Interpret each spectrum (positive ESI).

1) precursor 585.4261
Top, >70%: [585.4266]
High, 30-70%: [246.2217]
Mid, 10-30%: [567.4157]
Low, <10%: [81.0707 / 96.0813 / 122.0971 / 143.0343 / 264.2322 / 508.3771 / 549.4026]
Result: Composition C35H57N2O5+; not identified further. Confidence 0.99. RT 7.6 min.
Peak assignments: m/z 96.0813 C6H10N+ | m/z 246.2217 C17H28N+ | m/z 264.2322 C17H30NO+ | m/z 567.4157 C35H55N2O4+ (loss of H2O) | m/z 585.4266 C35H57N2O5+ precursor

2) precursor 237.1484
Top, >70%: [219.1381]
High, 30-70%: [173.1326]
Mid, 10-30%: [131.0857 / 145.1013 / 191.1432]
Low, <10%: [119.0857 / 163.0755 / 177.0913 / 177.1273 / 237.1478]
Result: C14H21O3+; most likely C14H20O3 as [M+H]+. No structure assigned. Confidence 0.97. RT 7.8 min.
Peak assignments: m/z 119.0857 C9H11+ (loss of C5H10O3) | m/z 131.0857 C10H11+ (loss of C4H10O3) | m/z 145.1013 C11H13+ (loss of C3H8O3) | m/z 173.1326 C13H17+ (loss of CH2O2 + H2O) | m/z 177.0913 C11H13O2+ (loss of C3H8O) | m/z 177.1273 C12H17O+ (loss of C2H4O2) | m/z 191.1432 C13H19O+ (loss of CH2O2) | m/z 219.1381 C14H19O2+ (loss of H2O) | m/z 237.1478 C14H21O3+ precursor

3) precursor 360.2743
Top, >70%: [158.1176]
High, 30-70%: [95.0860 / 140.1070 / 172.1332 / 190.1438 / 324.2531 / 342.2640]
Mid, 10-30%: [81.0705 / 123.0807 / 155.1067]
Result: C19H38NO5+; most likely C19H37NO5 as [M+H]+. No structure assigned. Confidence 0.98. RT 7.6 min.
Peak assignments: m/z 81.0705 C6H9+ | m/z 95.0860 C7H11+ | m/z 123.0807 C8H11O+ | m/z 140.1070 C8H14NO+ | m/z 155.1067 C9H15O2+ | m/z 158.1176 C8H16NO2+ | m/z 172.1332 C9H18NO2+ (loss of C10H20O3) | m/z 190.1438 C9H20NO3+ (loss of C10H18O2) | m/z 342.2640 C19H36NO4+ (loss of H2O)

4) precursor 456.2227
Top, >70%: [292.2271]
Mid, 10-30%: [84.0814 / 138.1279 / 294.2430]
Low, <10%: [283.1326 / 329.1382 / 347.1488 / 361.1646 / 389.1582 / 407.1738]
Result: Composition C22H34NO9+; not identified further. Confidence 0.98. RT 7.9 min.
Peak assignments: m/z 292.2271 C18H30NO2+ (loss of C4H4O7) | m/z 294.2430 C18H32NO2+ (loss of C4H2O7) | m/z 329.1382 C19H21O5+ (loss of C3H13NO4) | m/z 347.1488 C19H23O6+ (loss of C3H11NO3) | m/z 361.1646 C20H25O6+ (loss of C2H9NO3)

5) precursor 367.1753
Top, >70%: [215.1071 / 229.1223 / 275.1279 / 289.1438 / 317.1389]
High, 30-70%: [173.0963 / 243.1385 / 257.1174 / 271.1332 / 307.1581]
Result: Not annotated. RT 7.5 min.

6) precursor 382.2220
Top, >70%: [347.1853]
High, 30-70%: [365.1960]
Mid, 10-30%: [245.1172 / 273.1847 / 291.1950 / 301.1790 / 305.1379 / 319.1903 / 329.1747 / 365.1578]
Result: C20H32NO6+; most likely C20H28O6 as [M+NH4]+. No structure assigned. Confidence 0.98. RT 8.0 min.
Peak assignments: m/z 319.1903 C19H27O4+ (loss of CH5NO2) | m/z 329.1747 C20H25O4+ (loss of 2 H2O + NH3) | m/z 347.1853 C20H27O5+ (loss of H2O + NH3) | m/z 365.1960 C20H29O6+ (loss of NH3)

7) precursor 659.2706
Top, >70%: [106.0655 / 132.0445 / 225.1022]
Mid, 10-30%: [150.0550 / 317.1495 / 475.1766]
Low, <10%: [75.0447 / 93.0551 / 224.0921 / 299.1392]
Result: C35H39N4O9+; most likely C35H38N4O9 as [M+H]+. No structure assigned. Likely class: Benzene and substituted derivatives. Confidence 0.92. RT 7.7 min.
Peak assignments: m/z 75.0447 C3H7O2+ | m/z 93.0551 C3H9O3+ | m/z 106.0655 C7H8N+ | m/z 132.0445 C8H6NO+ | m/z 150.0550 C8H8NO2+ | m/z 224.0921 C11H14NO4+ | m/z 225.1022 C14H13N2O+ | m/z 317.1495 C17H21N2O4+ | m/z 475.1766 C28H27O7+ (loss of C7H12N4O2)
Candidates for C35H38N4O9 [M+H]+, with the chance of each: 0.20 O=C(Nc1ccc(Cc2ccc(NC(=O)OCC(O)CO)cc2)cc1)Nc1ccc(Cc2ccc(NC(=O)OCC(O)CO)cc2)cc1 (in silico) | 0.80 none of these

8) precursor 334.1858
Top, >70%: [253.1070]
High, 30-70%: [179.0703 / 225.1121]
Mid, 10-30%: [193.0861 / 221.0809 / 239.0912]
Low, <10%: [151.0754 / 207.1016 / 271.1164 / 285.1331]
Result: C15H28NO7+; most likely C15H24O7 as [M+NH4]+. No structure assigned. Confidence 0.97. RT 7.2 min.
Peak assignments: m/z 151.0754 C9H11O2+ (loss of C6H17NO5) | m/z 179.0703 C10H11O3+ (loss of C5H17NO4) | m/z 207.1016 C12H15O3+ (loss of C3H13NO4) | m/z 221.0809 C12H13O4+ (loss of C3H15NO3) | m/z 225.1121 C12H17O4+ (loss of C3H11NO3) | m/z 239.0912 C12H15O5+ (loss of C3H13NO2) | m/z 253.1070 C13H17O5+ (loss of C2H11NO2) | m/z 285.1331 C14H21O6+ (loss of CH7NO)

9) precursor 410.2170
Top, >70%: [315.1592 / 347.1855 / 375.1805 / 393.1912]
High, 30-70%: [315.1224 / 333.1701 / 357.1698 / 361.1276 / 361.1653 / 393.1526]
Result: C21H32NO7+; most likely C21H28O7 as [M+NH4]+. No structure assigned. Confidence 0.98. RT 7.6 min.
Peak assignments: m/z 315.1592 C19H23O4+ (loss of C2H9NO3) | m/z 333.1701 C19H25O5+ (loss of C2H7NO2) | m/z 347.1855 C20H27O5+ (loss of CH5NO2) | m/z 357.1698 C21H25O5+ (loss of 2 H2O + NH3) | m/z 361.1653 C20H25O6+ (loss of CH7NO) | m/z 375.1805 C21H27O6+ (loss of H2O + NH3) | m/z 393.1912 C21H29O7+ (loss of NH3)

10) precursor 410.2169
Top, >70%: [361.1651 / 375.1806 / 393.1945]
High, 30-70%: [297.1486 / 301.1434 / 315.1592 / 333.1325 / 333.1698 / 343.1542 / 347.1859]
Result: C21H32NO7+; most likely C21H28O7 as [M+NH4]+. No structure assigned. Confidence 0.99. RT 8.0 min.
Peak assignments: m/z 297.1486 C19H21O3+ (loss of C2H11NO4) | m/z 301.1434 C18H21O4+ (loss of C3H11NO3) | m/z 315.1592 C19H23O4+ (loss of C2H9NO3) | m/z 333.1698 C19H25O5+ (loss of C2H7NO2) | m/z 343.1542 C20H23O5+ (loss of CH9NO2) | m/z 347.1859 C20H27O5+ (loss of CH5NO2) | m/z 361.1651 C20H25O6+ (loss of CH7NO) | m/z 375.1806 C21H27O6+ (loss of H2O + NH3)

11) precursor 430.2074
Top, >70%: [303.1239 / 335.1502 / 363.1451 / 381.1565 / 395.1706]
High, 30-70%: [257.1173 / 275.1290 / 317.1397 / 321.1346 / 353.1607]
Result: C20H32NO9+; most likely C20H28O9 as [M+NH4]+. No structure assigned. Confidence 0.98. RT 7.2 min.
Peak assignments: m/z 303.1239 C17H19O5+ (loss of C3H13NO4) | m/z 317.1397 C18H21O5+ (loss of C2H11NO4) | m/z 321.1346 C17H21O6+ (loss of C3H11NO3) | m/z 335.1502 C18H23O6+ (loss of C2H9NO3) | m/z 353.1607 C18H25O7+ (loss of C2H7NO2) | m/z 363.1451 C19H23O7+ (loss of CH9NO2) | m/z 381.1565 C19H25O8+ (loss of CH7NO) | m/z 395.1706 C20H27O8+ (loss of H2O + NH3)

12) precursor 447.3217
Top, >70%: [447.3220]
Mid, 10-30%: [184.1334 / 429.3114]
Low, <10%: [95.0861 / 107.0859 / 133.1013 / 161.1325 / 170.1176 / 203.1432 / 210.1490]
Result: Composition C26H43N2O4+; not identified further. Confidence 1.00. RT 7.6 min.
Peak assignments: m/z 95.0861 C7H11+ | m/z 107.0859 C8H11+ | m/z 133.1013 C10H13+ | m/z 161.1325 C12H17+ | m/z 170.1176 C9H16NO2+ | m/z 184.1334 C10H18NO2+ | m/z 203.1432 C14H19O+ | m/z 210.1490 C12H20NO2+ | m/z 429.3114 C26H41N2O3+ (loss of H2O) | m/z 447.3220 C26H43N2O4+ precursor

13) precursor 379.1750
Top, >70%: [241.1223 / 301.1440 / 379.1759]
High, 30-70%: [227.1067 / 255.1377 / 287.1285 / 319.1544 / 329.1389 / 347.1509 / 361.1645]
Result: Composition C20H27O7+; not identified further. Confidence 1.00. RT 7.5 min.
Peak assignments: m/z 227.1067 C15H15O2+ (loss of C5H12O5) | m/z 241.1223 C16H17O2+ (loss of C4H10O5) | m/z 287.1285 C17H19O4+ (loss of C3H8O3) | m/z 301.1440 C18H21O4+ (loss of C2H6O3) | m/z 319.1544 C18H23O5+ (loss of C2H4O2) | m/z 329.1389 C19H21O5+ (loss of CH6O2) | m/z 347.1509 C19H23O6+ (loss of CH4O) | m/z 361.1645 C20H25O6+ (loss of H2O) | m/z 379.1759 C20H27O7+ precursor

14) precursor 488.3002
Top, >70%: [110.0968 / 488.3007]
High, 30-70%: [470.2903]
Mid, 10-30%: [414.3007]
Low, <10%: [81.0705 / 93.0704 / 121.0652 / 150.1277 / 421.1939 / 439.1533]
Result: Composition C28H42NO6+; not identified further. Confidence 0.99. RT 8.0 min.
Peak assignments: m/z 81.0705 C6H9+ | m/z 93.0704 C7H9+ | m/z 110.0968 C7H12N+ | m/z 121.0652 C8H9O+ | m/z 150.1277 C10H16N+ | m/z 414.3007 C26H40NO3+ (loss of C2H2O3) | m/z 470.2903 C28H40NO5+ (loss of H2O) | m/z 488.3007 C28H42NO6+ precursor

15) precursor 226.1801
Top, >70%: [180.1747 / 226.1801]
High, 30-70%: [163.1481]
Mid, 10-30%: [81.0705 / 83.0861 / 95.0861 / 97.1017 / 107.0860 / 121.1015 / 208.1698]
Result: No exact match. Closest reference: Brassylic acid, O=C(O)CCCCCCCCCCCC(=O)O ([M+H-H2O]+ 227.1642), shifted by -0.9840 (+HN -O). Ion formula C13H24NO2+. The link is tentative. RT 7.4 min.
Peak assignments: m/z 81.0705 C6H9+ (loss of C7H15NO2) | m/z 83.0861 C6H11+ (loss of C7H13NO2) | m/z 95.0861 C7H11+ (loss of C6H13NO2) | m/z 97.1017 C7H13+ (loss of C6H11NO2) | m/z 107.0860 C8H11+ (loss of C5H13NO2) | m/z 121.1015 C9H13+ (loss of C4H11NO2) | m/z 163.1481 C12H19+ (loss of CH5NO2) | m/z 180.1747 C12H22N+ (loss of CH2O2) | m/z 208.1698 C13H22NO+ (loss of H2O) | m/z 226.1801 C13H24NO2+ precursor

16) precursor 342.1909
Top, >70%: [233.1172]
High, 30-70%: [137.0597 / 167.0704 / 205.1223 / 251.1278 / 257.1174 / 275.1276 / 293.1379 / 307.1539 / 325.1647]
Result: C17H28NO6+; most likely C17H24O6 as [M+NH4]+. No structure assigned. Confidence 0.95. RT 7.7 min.
Peak assignments: m/z 137.0597 C8H9O2+ | m/z 167.0704 C9H11O3+ (loss of C8H17NO3) | m/z 205.1223 C13H17O2+ (loss of C4H11NO4) | m/z 233.1172 C14H17O3+ (loss of C3H11NO3) | m/z 251.1278 C14H19O4+ (loss of C3H9NO2) | m/z 257.1174 C16H17O3+ (loss of CH11NO3) | m/z 307.1539 C17H23O5+ (loss of H2O + NH3) | m/z 325.1647 C17H25O6+ (loss of NH3)

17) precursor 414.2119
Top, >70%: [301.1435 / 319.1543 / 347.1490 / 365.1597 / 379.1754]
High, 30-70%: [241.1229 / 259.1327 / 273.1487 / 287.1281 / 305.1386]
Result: C20H32NO8+; most likely C20H28O8 as [M+NH4]+. No structure assigned. Confidence 0.98. RT 7.6 min.
Peak assignments: m/z 273.1487 C17H21O3+ (loss of C3H11NO5) | m/z 287.1281 C17H19O4+ (loss of C3H13NO4) | m/z 301.1435 C18H21O4+ (loss of C2H11NO4) | m/z 305.1386 C17H21O5+ (loss of C3H11NO3) | m/z 319.1543 C18H23O5+ (loss of C2H9NO3) | m/z 347.1490 C19H23O6+ (loss of CH9NO2) | m/z 365.1597 C19H25O7+ (loss of CH7NO) | m/z 379.1754 C20H27O7+ (loss of H2O + NH3)

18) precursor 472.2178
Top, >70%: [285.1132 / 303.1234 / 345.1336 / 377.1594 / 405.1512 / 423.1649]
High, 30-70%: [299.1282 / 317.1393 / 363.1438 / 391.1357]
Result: C22H34NO10+; most likely C22H30O10 as [M+NH4]+. No structure assigned. Confidence 0.91. RT 7.8 min.
Peak assignments: m/z 345.1336 C19H21O6+ (loss of C3H13NO4) | m/z 363.1438 C19H23O7+ (loss of C3H11NO3) | m/z 377.1594 C20H25O7+ (loss of C2H9NO3) | m/z 423.1649 C21H27O9+ (loss of CH7NO)

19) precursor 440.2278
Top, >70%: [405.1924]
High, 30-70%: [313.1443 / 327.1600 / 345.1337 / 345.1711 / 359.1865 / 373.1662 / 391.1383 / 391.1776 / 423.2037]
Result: C22H34NO8+; most likely C22H30O8 as [M+NH4]+. No structure assigned. Confidence 0.98. RT 7.4 min.
Peak assignments: m/z 313.1443 C19H21O4+ (loss of C3H13NO4) | m/z 327.1600 C20H23O4+ (loss of C2H11NO4) | m/z 345.1337 C19H21O6+ (loss of C3H13NO2) | m/z 345.1711 C20H25O5+ (loss of C2H9NO3) | m/z 359.1865 C21H27O5+ (loss of CH7NO3) | m/z 373.1662 C21H25O6+ (loss of CH9NO2) | m/z 391.1776 C21H27O7+ (loss of CH7NO) | m/z 405.1924 C22H29O7+ (loss of H2O + NH3) | m/z 423.2037 C22H31O8+ (loss of NH3)

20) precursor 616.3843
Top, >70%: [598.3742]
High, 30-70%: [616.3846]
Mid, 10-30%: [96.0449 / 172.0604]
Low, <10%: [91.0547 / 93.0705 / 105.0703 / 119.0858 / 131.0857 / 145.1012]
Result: Composition C35H54NO8+; not identified further. Confidence 0.98. RT 7.9 min.
Peak assignments: m/z 91.0547 C7H7+ | m/z 93.0705 C7H9+ | m/z 96.0449 C5H6NO+ | m/z 105.0703 C8H9+ | m/z 119.0858 C9H11+ | m/z 131.0857 C10H11+ | m/z 145.1012 C11H13+ | m/z 172.0604 C7H10NO4+ | m/z 598.3742 C35H52NO7+ (loss of H2O) | m/z 616.3846 C35H54NO8+ precursor

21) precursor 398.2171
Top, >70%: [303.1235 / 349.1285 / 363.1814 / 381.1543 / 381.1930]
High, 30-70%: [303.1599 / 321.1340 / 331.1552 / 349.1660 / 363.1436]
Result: C20H32NO7+; most likely C20H28O7 as [M+NH4]+. No structure assigned. Confidence 0.98. RT 7.5 min.
Peak assignments: m/z 303.1235 C17H19O5+ (loss of C3H13NO2) | m/z 303.1599 C18H23O4+ (loss of C2H9NO3) | m/z 321.1340 C17H21O6+ (loss of C3H11NO) | m/z 331.1552 C19H23O5+ (loss of CH9NO2) | m/z 349.1660 C19H25O6+ (loss of CH7NO) | m/z 363.1814 C20H27O6+ (loss of H2O + NH3) | m/z 381.1930 C20H29O7+ (loss of NH3)

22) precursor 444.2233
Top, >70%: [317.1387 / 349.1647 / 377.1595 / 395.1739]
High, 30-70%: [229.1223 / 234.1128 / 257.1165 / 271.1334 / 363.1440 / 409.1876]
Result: Composition C21H34NO9+; not identified further. Confidence 0.99. RT 8.1 min.
Peak assignments: m/z 229.1223 C15H17O2+ | m/z 234.1128 C13H16NO3+ | m/z 317.1387 C18H21O5+ (loss of C3H13NO4) | m/z 349.1647 C19H25O6+ (loss of C2H9NO3) | m/z 363.1440 C19H23O7+ (loss of C2H11NO2) | m/z 377.1595 C20H25O7+ (loss of CH9NO2) | m/z 409.1876 C21H29O8+ (loss of H2O + NH3)

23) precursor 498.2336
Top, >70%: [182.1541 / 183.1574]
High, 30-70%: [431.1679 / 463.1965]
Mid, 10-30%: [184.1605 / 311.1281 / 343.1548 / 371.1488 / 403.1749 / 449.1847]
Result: Composition C24H36NO10+; not identified further. Confidence 0.98. RT 7.8 min.
Peak assignments: m/z 182.1541 C11H20NO+ | m/z 371.1488 C21H23O6+ (loss of C3H13NO4) | m/z 403.1749 C22H27O7+ (loss of C2H9NO3) | m/z 463.1965 C24H31O9+ (loss of H2O + NH3)

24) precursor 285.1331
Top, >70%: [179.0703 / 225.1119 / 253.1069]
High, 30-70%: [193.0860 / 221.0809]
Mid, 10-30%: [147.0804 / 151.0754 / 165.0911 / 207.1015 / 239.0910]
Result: C14H21O6+; most likely C14H20O6 as [M+H]+. No structure assigned. Confidence 0.99. RT 7.2 min.
Peak assignments: m/z 147.0804 C10H11O+ (loss of C4H10O5) | m/z 151.0754 C9H11O2+ (loss of C5H10O4) | m/z 165.0911 C10H13O2+ (loss of C4H8O4) | m/z 179.0703 C10H11O3+ (loss of C4H10O3) | m/z 193.0860 C11H13O3+ (loss of C3H8O3) | m/z 207.1015 C12H15O3+ (loss of C2H6O3) | m/z 221.0809 C12H13O4+ (loss of C2H8O2) | m/z 225.1119 C12H17O4+ (loss of C2H4O2) | m/z 253.1069 C13H17O5+ (loss of CH4O)

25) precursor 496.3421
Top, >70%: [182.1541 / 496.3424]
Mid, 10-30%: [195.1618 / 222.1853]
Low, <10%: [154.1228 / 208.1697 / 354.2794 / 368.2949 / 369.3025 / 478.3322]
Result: Composition C31H46NO4+; not identified further. Confidence 0.91. RT 8.1 min.
Peak assignments: m/z 154.1228 C9H16NO+ | m/z 182.1541 C11H20NO+ | m/z 208.1697 C13H22NO+ | m/z 222.1853 C14H24NO+ | m/z 354.2794 C24H36NO+ (loss of C7H10O3) | m/z 368.2949 C25H38NO+ (loss of C6H8O3) | m/z 478.3322 C31H44NO3+ (loss of H2O) | m/z 496.3424 C31H46NO4+ precursor

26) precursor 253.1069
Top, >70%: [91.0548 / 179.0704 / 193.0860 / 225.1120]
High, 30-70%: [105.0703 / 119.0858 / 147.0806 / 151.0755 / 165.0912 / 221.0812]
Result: Composition C13H17O5+; not identified further. Confidence 1.00. Co-elutes with scan 24, which gives this ion as a fragment: possibly formed in the source. RT 7.2 min.
Peak assignments: m/z 91.0548 C7H7+ (loss of C6H10O5) | m/z 105.0703 C8H9+ (loss of C5H8O5) | m/z 119.0858 C9H11+ (loss of C4H6O5) | m/z 147.0806 C10H11O+ (loss of C3H6O4) | m/z 151.0755 C9H11O2+ (loss of C4H6O3) | m/z 165.0912 C10H13O2+ (loss of C3H4O3) | m/z 179.0704 C10H11O3+ (loss of C3H6O2) | m/z 193.0860 C11H13O3+ (loss of C2H4O2) | m/z 221.0812 C12H13O4+ (loss of CH4O) | m/z 225.1120 C12H17O4+ (loss of CO)

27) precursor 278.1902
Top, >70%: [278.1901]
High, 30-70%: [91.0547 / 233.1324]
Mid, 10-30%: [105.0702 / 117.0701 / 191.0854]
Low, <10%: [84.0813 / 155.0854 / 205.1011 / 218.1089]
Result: Putatively Amitriptyline (C20H23N, [M+H]+): CN(C)CCC=C1c2ccccc2CCc2ccccc21. (Dibenzocycloheptenes). RT 7.5 min.
Peak assignments: m/z 84.0813 C5H10N+ (loss of C15H14) | m/z 91.0547 C7H7+ benzyl/tropylium | m/z 105.0702 C8H9+ (loss of C12H15N) | m/z 117.0701 C9H9+ (loss of C11H15N) | m/z 155.0854 C12H11+ (loss of C8H13N) | m/z 191.0854 C15H11+ (loss of C5H13N) | m/z 205.1011 C16H13+ (piece *C=C1c2ccccc2CCc2ccccc21) | m/z 218.1089 C17H14+• | m/z 233.1324 C18H17+ (loss of C2H7N) | m/z 278.1901 C20H24N+ precursor

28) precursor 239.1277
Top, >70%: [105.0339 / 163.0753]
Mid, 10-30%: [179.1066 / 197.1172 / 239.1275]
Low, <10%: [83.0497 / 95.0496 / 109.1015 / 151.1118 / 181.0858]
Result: C13H19O4+; most likely C13H18O4 as [M+H]+. No structure assigned. Likely class: Benzene and substituted derivatives. Confidence 0.96. RT 7.6 min.
Peak assignments: m/z 83.0497 C5H7O+ (loss of C8H12O3) | m/z 95.0496 C6H7O+ (loss of C7H12O3) | m/z 105.0339 C7H5O+ (loss of C6H14O3) | m/z 109.1015 C8H13+ (loss of C5H6O4) | m/z 151.1118 C10H15O+ (loss of C3H4O3) | m/z 163.0753 C10H11O2+ (loss of C3H8O2) | m/z 179.1066 C11H15O2+ (loss of C2H4O2) | m/z 181.0858 C10H13O3+ (loss of C3H6O) | m/z 197.1172 C11H17O3+ (loss of C2H2O) | m/z 239.1275 C13H19O4+ precursor

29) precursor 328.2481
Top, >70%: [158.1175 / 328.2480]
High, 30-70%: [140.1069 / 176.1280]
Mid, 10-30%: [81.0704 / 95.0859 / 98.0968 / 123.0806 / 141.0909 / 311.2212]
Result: Level 3: C18H33NO4 | [M+H]+ | C(C)(C)CC1NC(=O)CCCCCCCC(C)OC(=O)CC1O or isomer. RT 7.9 min.
Peak assignments: m/z 123.0806 C8H11O+ | m/z 140.1069 C8H14NO+ (loss of C10H20O3) | m/z 158.1175 C8H16NO2+ (loss of C10H18O2) | m/z 176.1280 C8H18NO3+ (loss of C10H16O) | m/z 328.2480 C18H34NO4+ precursor

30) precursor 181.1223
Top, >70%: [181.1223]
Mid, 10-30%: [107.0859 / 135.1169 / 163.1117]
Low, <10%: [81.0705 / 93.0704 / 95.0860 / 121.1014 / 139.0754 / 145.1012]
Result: C11H16O2, seen as [M+H]+. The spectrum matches Dihydroactinidiolide, CC1(C)CCCC2(C)OC(=O)C=C12 (MSI level 2). Belongs to Benzofurans. RT 7.8 min.
Peak assignments: m/z 81.0705 C6H9+ (loss of C5H8O2) | m/z 93.0704 C7H9+ (loss of C4H8O2) | m/z 95.0860 C7H11+ (loss of C4H6O2) | m/z 107.0859 C8H11+ (loss of C3H6O2) | m/z 121.1014 C9H13+ (loss of C2H4O2) | m/z 135.1169 C10H15+ (loss of CH2O2) | m/z 139.0754 C8H11O2+ (loss of C3H6) | m/z 145.1012 C11H13+ (loss of 2 H2O) | m/z 163.1117 C11H15O+ (loss of H2O) | m/z 181.1223 C11H17O2+ precursor

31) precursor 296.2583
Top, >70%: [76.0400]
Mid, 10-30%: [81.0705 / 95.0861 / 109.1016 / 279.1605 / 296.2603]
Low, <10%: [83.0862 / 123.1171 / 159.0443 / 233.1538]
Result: Composition C18H34NO2+; not identified further. Confidence 1.00. RT 7.3 min.
Peak assignments: m/z 76.0400 C2H6NO2+ | m/z 81.0705 C6H9+ | m/z 83.0862 C6H11+ | m/z 95.0861 C7H11+ | m/z 109.1016 C8H13+ (loss of C10H21NO2) | m/z 123.1171 C9H15+ (loss of C9H19NO2) | m/z 296.2603 C18H34NO2+ precursor

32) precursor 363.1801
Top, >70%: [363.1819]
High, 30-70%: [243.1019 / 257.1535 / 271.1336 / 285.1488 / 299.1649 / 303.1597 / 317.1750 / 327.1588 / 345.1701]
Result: Composition C20H27O6+; not identified further. Confidence 1.00. RT 7.1 min.
Peak assignments: m/z 243.1019 C15H15O3+ (loss of C5H12O3) | m/z 257.1535 C17H21O2+ (loss of C3H6O4) | m/z 271.1336 C17H19O3+ (loss of C3H8O3) | m/z 285.1488 C18H21O3+ (loss of C2H6O3) | m/z 299.1649 C19H23O3+ (loss of CH2O2 + H2O) | m/z 303.1597 C18H23O4+ (loss of C2H4O2) | m/z 317.1750 C19H25O4+ (loss of CH2O2) | m/z 345.1701 C20H25O5+ (loss of H2O) | m/z 363.1819 C20H27O6+ precursor

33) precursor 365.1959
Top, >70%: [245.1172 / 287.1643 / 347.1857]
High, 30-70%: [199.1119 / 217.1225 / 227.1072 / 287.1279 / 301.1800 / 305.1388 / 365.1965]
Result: Composition C20H29O6+; not identified further. Confidence 1.00. RT 8.1 min.
Peak assignments: m/z 199.1119 C14H15O+ (loss of C6H14O5) | m/z 217.1225 C14H17O2+ (loss of C6H12O4) | m/z 245.1172 C15H17O3+ (loss of C5H12O3) | m/z 287.1279 C17H19O4+ (loss of C3H10O2) | m/z 287.1643 C18H23O3+ (loss of C2H6O3) | m/z 301.1800 C19H25O3+ (loss of CH2O2 + H2O) | m/z 305.1388 C17H21O5+ (loss of C3H8O) | m/z 347.1857 C20H27O5+ (loss of H2O) | m/z 365.1965 C20H29O6+ precursor

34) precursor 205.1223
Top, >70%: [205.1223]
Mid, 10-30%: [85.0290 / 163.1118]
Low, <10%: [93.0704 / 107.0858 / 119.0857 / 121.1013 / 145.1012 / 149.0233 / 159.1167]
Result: Composition C13H17O2+; not identified further. Confidence 1.00. RT 7.9 min.
Peak assignments: m/z 85.0290 C4H5O2+ (loss of C9H12) | m/z 93.0704 C7H9+ (loss of C6H8O2) | m/z 107.0858 C8H11+ (loss of C5H6O2) | m/z 119.0857 C9H11+ (loss of C4H6O2) | m/z 121.1013 C9H13+ (loss of C4H4O2) | m/z 145.1012 C11H13+ (loss of C2H4O2) | m/z 159.1167 C12H15+ (loss of CH2O2) | m/z 163.1118 C11H15O+ (loss of C2H2O) | m/z 205.1223 C13H17O2+ precursor

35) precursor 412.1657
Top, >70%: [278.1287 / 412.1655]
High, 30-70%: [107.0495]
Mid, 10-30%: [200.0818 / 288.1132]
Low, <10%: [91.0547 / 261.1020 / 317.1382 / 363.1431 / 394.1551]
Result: [M+H]+ of C25H21N3O3. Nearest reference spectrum Coelenteramide, OC(Cc1ccc(O)cc1)=Nc1ncc(-c2ccc(O)cc2)nc1Cc1ccccc1; the fit is partial, so an isomer is as likely. Compound class: Benzenoids / Benzene and substituted derivatives. RT 7.9 min.
Peak assignments: m/z 91.0547 C7H7+ | m/z 107.0495 C7H7O+ | m/z 200.0818 C11H10N3O+ | m/z 278.1287 C17H16N3O+ (loss of C8H6O2) | m/z 288.1132 C18H14N3O+ (loss of C7H8O2) | m/z 394.1551 C25H20N3O2+ (loss of H2O) | m/z 412.1655 C25H22N3O3+ precursor

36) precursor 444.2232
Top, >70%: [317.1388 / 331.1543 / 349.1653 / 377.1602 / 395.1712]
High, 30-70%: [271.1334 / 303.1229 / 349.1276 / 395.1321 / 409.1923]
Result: C21H34NO9+; most likely C21H30O9 as [M+NH4]+. No structure assigned. Confidence 0.97. RT 7.4 min.
Peak assignments: m/z 317.1388 C18H21O5+ (loss of C3H13NO4) | m/z 331.1543 C19H23O5+ (loss of C2H11NO4) | m/z 349.1653 C19H25O6+ (loss of C2H9NO3) | m/z 377.1602 C20H25O7+ (loss of CH9NO2) | m/z 395.1712 C20H27O8+ (loss of CH7NO)

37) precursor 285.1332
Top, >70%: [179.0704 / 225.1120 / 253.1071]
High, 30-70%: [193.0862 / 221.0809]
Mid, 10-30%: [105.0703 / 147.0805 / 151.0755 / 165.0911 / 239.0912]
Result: C14H21O6+; most likely C14H20O6 as [M+H]+. No structure assigned. Confidence 0.99. RT 8.1 min.
Peak assignments: m/z 105.0703 C8H9+ (loss of C6H12O6) | m/z 147.0805 C10H11O+ (loss of C4H10O5) | m/z 151.0755 C9H11O2+ (loss of C5H10O4) | m/z 165.0911 C10H13O2+ (loss of C4H8O4) | m/z 179.0704 C10H11O3+ (loss of C4H10O3) | m/z 193.0862 C11H13O3+ (loss of C3H8O3) | m/z 221.0809 C12H13O4+ (loss of C2H8O2) | m/z 225.1120 C12H17O4+ (loss of C2H4O2) | m/z 239.0912 C12H15O5+ (loss of C2H6O) | m/z 253.1071 C13H17O5+ (loss of CH4O)

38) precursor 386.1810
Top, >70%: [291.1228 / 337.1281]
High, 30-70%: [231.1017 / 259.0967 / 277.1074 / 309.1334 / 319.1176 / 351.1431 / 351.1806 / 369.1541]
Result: C18H28NO8+; most likely C18H24O8 as [M+NH4]+. No structure assigned. Confidence 0.96. RT 7.2 min.
Peak assignments: m/z 259.0967 C15H15O4+ (loss of C3H13NO4) | m/z 277.1074 C15H17O5+ (loss of C3H11NO3) | m/z 291.1228 C16H19O5+ (loss of C2H9NO3) | m/z 309.1334 C16H21O6+ (loss of C2H7NO2) | m/z 319.1176 C17H19O6+ (loss of CH9NO2) | m/z 337.1281 C17H21O7+ (loss of CH7NO)

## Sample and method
Source given for the study: environmental samples
Mass spectrometer: Q Exactive
Sample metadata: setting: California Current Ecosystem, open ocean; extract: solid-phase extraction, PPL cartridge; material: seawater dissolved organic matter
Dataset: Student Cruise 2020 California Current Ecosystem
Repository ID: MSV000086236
